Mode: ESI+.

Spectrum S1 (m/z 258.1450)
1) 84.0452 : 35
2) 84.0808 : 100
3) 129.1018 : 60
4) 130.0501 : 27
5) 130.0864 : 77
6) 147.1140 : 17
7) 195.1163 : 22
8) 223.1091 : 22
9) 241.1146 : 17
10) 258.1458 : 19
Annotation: Ion formula C11H20N3O4+; adduct and structure open. Class: Carboxylic acids and derivatives. Retention 17 s.
Annotated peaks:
  258.1458 precursor
  130.0864 C6H12NO2+ (loss of C5H8N2O2)
  130.0501 C5H8NO3+ (loss of C6H12N2O)
  129.1018 C6H13N2O+ (loss of C5H7NO3)
  84.0808 C5H10N+ (loss of C6H10N2O4)
  84.0452 C4H6NO+ (loss of C7H14N2O3)
Chance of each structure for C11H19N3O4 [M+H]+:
  22% PyroGlu-Lys, NCCCCC(NC(=O)C1CCC(=O)N1)C(=O)O
  78% something else

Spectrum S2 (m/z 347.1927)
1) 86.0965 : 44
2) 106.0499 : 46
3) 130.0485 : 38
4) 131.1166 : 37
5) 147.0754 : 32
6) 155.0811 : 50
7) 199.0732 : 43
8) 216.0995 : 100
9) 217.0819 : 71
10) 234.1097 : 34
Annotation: Ion C14H27N4O6+, likely [M+H]+ of C14H26N4O6; structure open. Class: Polypeptides. Retention 21 s.
Annotated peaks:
  217.0819 C8H13N2O5+ (loss of C6H14N2O)
  155.0811 C7H11N2O2+ (loss of C7H16N2O4)
  147.0754 C5H11N2O3+
  131.1166 C6H15N2O+
  130.0485 C5H8NO3+
  106.0499 C3H8NO3+
  86.0965 C5H12N+
Chance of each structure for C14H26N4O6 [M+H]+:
  9% Ile-Gln-Ser, CCC(C)C(N)C(=O)NC(CCC(N)=O)C(=O)NC(CO)C(=O)O
  6% Leu-Gln-Ser, CC(C)CC(N)C(=O)NC(CCC(N)=O)C(=O)NC(CO)C(=O)O
  85% something else

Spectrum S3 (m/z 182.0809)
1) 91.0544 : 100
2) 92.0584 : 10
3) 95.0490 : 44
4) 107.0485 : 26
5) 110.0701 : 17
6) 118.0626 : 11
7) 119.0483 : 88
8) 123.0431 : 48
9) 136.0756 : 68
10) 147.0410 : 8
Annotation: Tyrosine, C9H11NO3, [M+H]+, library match (level 2). SMILES NC(Cc1ccc(O)cc1)C(=O)O. (Organic acids and derivatives / Carboxylic acids and derivatives). Retention 22 s.
Annotated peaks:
  136.0756 C8H10NO+ tyrosine immonium
  123.0431 C7H7O2+ (loss of C2H5NO)
  119.0483 C8H7O+ (loss of CH5NO2)
  107.0485 C7H7O+ hydroxybenzyl
  95.0490 C6H7O+ (*c1ccc(O)cc1)
  91.0544 C7H7+ benzyl/tropylium

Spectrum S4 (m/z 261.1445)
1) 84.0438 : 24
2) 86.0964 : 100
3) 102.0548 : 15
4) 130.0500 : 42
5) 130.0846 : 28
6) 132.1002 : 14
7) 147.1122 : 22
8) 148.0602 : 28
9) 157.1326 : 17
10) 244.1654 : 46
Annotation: Ion C11H21N2O5+, likely [M+H]+ of C11H20N2O5; structure open. Class: Carboxylic acids and derivatives. Retention 23 s.
Annotated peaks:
  157.1326 C8H17N2O+ (loss of C3H4O4)
  148.0602 C5H10NO4+ (loss of C6H11NO)
  147.1122 C6H15N2O2+ (loss of C5H6O3)
  132.1002 C6H14NO2+ (loss of C5H7NO3)
  130.0846 C6H12NO2+ (loss of C5H9NO3)
  130.0500 C5H8NO3+ (loss of C6H13NO2)
  102.0548 C4H8NO2+ (loss of C7H13NO3)
  86.0964 C5H12N+ (loss of C6H9NO5)
  84.0438 C4H6NO+ (loss of C7H15NO4)

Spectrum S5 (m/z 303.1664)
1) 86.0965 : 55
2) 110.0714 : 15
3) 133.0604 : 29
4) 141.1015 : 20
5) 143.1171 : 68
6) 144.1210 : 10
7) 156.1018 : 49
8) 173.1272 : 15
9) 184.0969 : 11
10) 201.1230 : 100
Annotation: Ion C12H23N4O5+, likely [M+H]+ of C12H22N4O5; structure open. Class: Polypeptides. Retention 24 s.
Annotated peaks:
  201.1230 C9H17N2O3+ (loss of C3H6N2O2)
  184.0969 C9H14NO3+ (loss of C3H9N3O2)
  173.1272 C8H17N2O2+ (loss of C4H6N2O3)
  156.1018 C8H14NO2+ (loss of C4H9N3O3)
  143.1171 C7H15N2O+ (loss of C5H8N2O4)
  141.1015 C7H13N2O+ (loss of C5H10N2O4)
  133.0604 C4H9N2O3+ (loss of C8H14N2O2)
  110.0714 C5H8N3+ (loss of C7H15NO5)
  86.0965 C5H12N+

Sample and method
Organism or sample type: Staphylococcus aureus
MS platform: impact
Study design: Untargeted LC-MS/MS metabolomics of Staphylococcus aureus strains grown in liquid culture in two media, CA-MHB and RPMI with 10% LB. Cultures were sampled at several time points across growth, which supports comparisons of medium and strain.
Method: positive polarity, MS2
Medium: CA-MHB
Time: 4.0 h
Strain: TCH1516
Data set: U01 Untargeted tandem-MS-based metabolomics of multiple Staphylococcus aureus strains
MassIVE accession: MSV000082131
